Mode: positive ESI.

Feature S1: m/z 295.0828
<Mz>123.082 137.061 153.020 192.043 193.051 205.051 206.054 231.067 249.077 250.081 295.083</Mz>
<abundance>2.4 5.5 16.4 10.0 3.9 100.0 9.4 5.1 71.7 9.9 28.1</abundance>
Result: Likely formula C14H14O7 ([M+H]+, ion C14H15O7+). Likely class: Benzopyrans. RT = 3.9 min.
Ranked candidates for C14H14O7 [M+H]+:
- O=C(O)C(O)CCCc1cc(=O)c2c(O)cc(O)cc2o1 (in silico) (15%)
- not listed (85%)

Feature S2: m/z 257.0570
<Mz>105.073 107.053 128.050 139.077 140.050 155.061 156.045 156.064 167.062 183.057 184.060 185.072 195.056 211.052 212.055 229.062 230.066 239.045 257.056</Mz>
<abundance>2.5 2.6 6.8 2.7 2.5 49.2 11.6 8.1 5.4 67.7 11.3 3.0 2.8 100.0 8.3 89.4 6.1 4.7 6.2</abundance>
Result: Likely formula C13H8N2O4 ([M+H]+, ion C13H9N2O4+). RT = 3.8 min.
Ranked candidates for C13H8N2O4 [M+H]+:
- 9H-pyrido[3,4-b]indole-1,3-dicarboxylic acid, O=C(O)c1cc2c([nH]c3ccccc32)c(C(=O)O)n1 (in silico) (12%)
- Phenacein, O=C(O)c1cc(=O)cc2[nH]c3c(O)cccc3nc1-2 (10%)
- not listed (78%)

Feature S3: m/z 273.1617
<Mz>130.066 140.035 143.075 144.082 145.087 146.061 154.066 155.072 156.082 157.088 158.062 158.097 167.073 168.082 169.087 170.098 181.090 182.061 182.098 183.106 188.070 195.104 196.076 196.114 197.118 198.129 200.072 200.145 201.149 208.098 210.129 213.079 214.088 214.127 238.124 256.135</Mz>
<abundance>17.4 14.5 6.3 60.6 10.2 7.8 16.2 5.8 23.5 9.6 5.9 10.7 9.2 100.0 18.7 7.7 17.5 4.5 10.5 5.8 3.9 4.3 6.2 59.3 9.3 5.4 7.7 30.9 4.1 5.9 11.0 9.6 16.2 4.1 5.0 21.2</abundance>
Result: Likely formula C16H20N2O2 ([M+H]+, ion C16H21N2O2+). RT = 3.9 min.
Ranked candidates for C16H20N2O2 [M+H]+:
- CC(C)CC1NC(C(=O)O)Cc2c1[nH]c1ccccc21 (25%)
- CCCCC1NC(C(=O)O)Cc2c1[nH]c1ccccc21 (6%)
- CC(C)=CCc1[nH]c2ccccc2c1CC(N)C(=O)O (4%)
- not listed (65%)

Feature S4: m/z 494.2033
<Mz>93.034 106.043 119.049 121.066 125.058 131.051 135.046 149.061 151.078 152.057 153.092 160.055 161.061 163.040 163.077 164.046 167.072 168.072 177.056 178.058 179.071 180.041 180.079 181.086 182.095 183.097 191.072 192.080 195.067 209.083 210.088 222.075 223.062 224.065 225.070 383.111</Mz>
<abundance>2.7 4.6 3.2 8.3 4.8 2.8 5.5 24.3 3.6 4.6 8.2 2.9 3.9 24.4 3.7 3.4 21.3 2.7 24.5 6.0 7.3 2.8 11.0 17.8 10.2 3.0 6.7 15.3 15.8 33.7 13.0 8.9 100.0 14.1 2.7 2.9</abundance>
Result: Likely formula C24H28O10 ([M+NH4]+, ion C24H32NO10+). RT = 3.8 min.
Ranked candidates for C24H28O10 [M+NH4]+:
- COc1cc(C(=O)C(COC(C)=O)Oc2c(OC)cc(C)cc2OC)cc(OC)c1OC(C)=O (8%)
- COc1cc(C(OC(C)=O)C(C)Oc2c(OC)cc(C=CC(=O)O)cc2OC)cc(OC)c1O (in silico) (4%)
- not listed (88%)

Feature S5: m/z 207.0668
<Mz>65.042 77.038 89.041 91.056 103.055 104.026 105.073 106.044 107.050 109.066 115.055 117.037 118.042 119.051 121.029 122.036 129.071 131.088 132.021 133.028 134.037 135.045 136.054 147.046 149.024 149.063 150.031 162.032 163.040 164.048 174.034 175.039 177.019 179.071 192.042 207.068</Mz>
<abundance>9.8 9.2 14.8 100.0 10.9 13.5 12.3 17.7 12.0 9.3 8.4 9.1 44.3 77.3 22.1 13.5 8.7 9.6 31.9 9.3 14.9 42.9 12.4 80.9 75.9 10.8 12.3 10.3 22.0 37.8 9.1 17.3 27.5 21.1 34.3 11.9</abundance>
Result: The ion is C11H11O4+. Likely class: Cinnamic acids and derivatives. RT = 3.7 min

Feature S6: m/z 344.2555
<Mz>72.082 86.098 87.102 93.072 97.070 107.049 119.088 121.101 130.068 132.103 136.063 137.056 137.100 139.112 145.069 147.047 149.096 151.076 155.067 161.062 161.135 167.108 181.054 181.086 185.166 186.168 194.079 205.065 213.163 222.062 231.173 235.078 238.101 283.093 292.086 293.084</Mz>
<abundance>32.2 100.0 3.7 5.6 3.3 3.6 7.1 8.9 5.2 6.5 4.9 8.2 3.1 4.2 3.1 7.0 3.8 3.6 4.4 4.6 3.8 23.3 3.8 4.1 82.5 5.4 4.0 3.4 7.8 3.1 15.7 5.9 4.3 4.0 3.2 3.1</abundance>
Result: Likely formula C17H33N3O4 ([M+H]+, ion C17H34N3O4+). RT = 3.8 min

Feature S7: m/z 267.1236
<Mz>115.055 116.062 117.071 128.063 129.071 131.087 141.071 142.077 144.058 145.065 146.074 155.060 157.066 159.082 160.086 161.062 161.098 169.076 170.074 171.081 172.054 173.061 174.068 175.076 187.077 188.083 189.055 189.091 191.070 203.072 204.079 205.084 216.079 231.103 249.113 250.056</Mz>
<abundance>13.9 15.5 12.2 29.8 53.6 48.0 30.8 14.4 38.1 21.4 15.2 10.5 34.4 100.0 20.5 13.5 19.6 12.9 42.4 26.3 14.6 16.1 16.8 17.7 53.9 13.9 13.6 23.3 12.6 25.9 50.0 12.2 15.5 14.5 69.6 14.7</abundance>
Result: Likely formula C14H18O5 ([M+H]+, ion C14H19O5+). RT = 3.8 min

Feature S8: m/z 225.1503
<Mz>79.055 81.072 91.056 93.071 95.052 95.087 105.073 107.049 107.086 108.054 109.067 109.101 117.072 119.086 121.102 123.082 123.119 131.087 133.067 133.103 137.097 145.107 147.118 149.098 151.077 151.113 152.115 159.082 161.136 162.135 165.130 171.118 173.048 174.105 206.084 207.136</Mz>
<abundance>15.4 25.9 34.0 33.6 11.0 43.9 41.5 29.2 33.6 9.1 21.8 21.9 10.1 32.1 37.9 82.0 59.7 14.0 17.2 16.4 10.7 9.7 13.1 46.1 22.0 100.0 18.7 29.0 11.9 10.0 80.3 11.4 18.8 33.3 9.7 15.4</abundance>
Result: The ion is C13H21O3+. RT = 3.9 min

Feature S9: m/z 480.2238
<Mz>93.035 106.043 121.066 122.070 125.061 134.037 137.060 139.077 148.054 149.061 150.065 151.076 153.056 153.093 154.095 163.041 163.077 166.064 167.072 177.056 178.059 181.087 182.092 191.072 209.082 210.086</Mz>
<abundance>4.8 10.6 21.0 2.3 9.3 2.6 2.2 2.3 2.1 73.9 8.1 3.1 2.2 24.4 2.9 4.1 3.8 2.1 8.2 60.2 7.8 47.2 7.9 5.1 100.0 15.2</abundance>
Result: Likely formula C24H30O9 ([M+NH4]+, ion C24H34NO9+). RT = 3.7 min

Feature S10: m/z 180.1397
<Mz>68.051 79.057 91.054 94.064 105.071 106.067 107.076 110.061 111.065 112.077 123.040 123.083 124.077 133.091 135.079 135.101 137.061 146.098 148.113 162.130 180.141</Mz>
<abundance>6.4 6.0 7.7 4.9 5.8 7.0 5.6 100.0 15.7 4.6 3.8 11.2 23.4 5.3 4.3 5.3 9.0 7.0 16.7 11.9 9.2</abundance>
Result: Best ion formula, uncertain: C11H18NO+. RT = 4.1 min

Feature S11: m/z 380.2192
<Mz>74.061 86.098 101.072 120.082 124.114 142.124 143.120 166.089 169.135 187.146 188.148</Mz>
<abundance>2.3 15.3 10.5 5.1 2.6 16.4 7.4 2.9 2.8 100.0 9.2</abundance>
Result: Likely formula C19H29N3O5 ([M+H]+, ion C19H30N3O5+). Likely class: Polypeptides. RT = 3.6 min.
Ranked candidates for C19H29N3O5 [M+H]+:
- Thr-Ile-Phe, CCC(C)C(NC(=O)C(N)C(C)O)C(=O)NC(Cc1ccccc1)C(=O)O (44%)
- Thr-Leu-Phe, CC(C)CC(NC(=O)C(N)C(C)O)C(=O)NC(Cc1ccccc1)C(=O)O (7%)
- not listed (49%)

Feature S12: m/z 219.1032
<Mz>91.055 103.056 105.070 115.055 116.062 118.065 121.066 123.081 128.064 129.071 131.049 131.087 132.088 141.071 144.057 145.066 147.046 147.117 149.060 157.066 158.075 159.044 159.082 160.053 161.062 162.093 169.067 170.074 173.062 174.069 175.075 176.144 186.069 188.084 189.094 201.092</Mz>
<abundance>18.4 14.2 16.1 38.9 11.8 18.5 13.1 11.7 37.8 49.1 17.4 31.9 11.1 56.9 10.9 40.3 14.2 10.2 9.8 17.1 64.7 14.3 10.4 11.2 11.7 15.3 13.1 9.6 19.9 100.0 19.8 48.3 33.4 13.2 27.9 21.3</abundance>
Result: The ion is C13H15O3+. RT = 3.9 min

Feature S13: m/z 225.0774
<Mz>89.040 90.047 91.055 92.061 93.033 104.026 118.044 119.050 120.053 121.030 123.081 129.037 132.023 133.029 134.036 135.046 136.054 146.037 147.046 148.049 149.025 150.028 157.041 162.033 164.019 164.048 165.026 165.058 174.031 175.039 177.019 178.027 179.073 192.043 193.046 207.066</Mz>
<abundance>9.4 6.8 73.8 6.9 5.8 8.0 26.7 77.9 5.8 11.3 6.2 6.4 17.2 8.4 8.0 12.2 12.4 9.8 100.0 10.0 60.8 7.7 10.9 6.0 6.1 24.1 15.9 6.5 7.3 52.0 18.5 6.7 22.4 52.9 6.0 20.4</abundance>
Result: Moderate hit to Sinapic acid, COc1cc(C=CC(=O)O)cc(OC)c1O; C11H12O5 as [M+H]+. The formula is firmer than the structure. Class: Cinnamic acids and derivatives. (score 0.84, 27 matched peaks). RT = 3.7 min

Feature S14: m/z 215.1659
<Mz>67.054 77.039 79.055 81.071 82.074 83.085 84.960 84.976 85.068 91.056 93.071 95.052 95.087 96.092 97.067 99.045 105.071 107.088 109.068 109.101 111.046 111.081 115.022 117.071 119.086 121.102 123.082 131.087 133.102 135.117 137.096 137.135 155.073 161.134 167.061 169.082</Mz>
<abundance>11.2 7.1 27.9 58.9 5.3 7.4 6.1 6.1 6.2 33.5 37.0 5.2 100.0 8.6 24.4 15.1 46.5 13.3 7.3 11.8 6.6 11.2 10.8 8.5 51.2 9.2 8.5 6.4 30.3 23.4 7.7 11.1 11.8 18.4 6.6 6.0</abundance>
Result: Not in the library, but it fragments like 12-Hydroxy lauric acid (O=C(O)CCCCCCCCCCCO) offset by -2.0157 = -H2. That gives C12H22O3 ([M+H]+). The formula is firmer than the structure. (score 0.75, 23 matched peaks). RT = 4.1 min

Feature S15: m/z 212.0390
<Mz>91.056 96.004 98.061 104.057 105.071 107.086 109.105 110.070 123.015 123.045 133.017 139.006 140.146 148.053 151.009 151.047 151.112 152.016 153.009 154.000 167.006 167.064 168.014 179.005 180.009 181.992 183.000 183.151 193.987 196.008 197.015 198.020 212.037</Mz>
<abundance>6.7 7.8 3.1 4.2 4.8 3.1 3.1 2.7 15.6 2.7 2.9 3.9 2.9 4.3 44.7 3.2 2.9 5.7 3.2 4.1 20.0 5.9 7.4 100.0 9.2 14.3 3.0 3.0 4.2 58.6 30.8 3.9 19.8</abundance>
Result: Likely formula C9H9NO3S ([M+H]+, ion C9H10NO3S+). Likely class: Benzothiazoles. RT = 3.9 min

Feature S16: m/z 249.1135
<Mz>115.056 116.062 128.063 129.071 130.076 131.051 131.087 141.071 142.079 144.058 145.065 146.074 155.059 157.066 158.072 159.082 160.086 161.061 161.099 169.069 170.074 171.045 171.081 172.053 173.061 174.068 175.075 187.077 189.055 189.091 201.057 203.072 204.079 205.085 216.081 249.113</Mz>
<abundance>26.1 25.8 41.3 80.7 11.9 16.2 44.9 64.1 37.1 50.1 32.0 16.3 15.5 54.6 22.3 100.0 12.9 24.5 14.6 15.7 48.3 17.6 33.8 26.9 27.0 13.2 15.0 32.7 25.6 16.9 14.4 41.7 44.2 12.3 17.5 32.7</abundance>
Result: The ion is C14H17O4+. RT = 3.8 min

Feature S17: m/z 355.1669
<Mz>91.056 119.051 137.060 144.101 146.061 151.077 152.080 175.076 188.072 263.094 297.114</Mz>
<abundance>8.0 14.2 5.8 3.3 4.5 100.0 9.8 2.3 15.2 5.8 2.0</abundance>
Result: Likely formula C20H22N2O4 ([M+H]+, ion C20H23N2O4+). RT = 3.8 min.
Ranked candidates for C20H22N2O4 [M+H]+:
- COc1cc(C(C)NC(Cc2c[nH]c3ccccc23)C(=O)O)ccc1O (in silico) (14%)
- not listed (86%)

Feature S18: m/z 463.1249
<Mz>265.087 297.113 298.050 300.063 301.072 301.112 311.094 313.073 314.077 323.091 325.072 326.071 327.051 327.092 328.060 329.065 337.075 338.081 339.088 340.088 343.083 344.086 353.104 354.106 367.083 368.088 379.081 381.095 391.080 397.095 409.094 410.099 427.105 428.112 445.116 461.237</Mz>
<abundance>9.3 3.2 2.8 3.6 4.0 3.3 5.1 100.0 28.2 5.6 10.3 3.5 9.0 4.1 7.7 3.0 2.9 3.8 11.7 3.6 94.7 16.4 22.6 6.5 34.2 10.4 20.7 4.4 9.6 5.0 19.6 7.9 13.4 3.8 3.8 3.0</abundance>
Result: The ion is C22H23O11+. Likely class: Flavonoids. RT = 3.9 min

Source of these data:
Species: Zea mays
Acquired on: maXis
Preparation in this study: Foodomics extraction protocol for silage samples; LC-MS on a maXis QTOF instrument.
Treatment: after ensiling
Material: corn silage
Dataset: Corn silage samples 2017-2018
Accession: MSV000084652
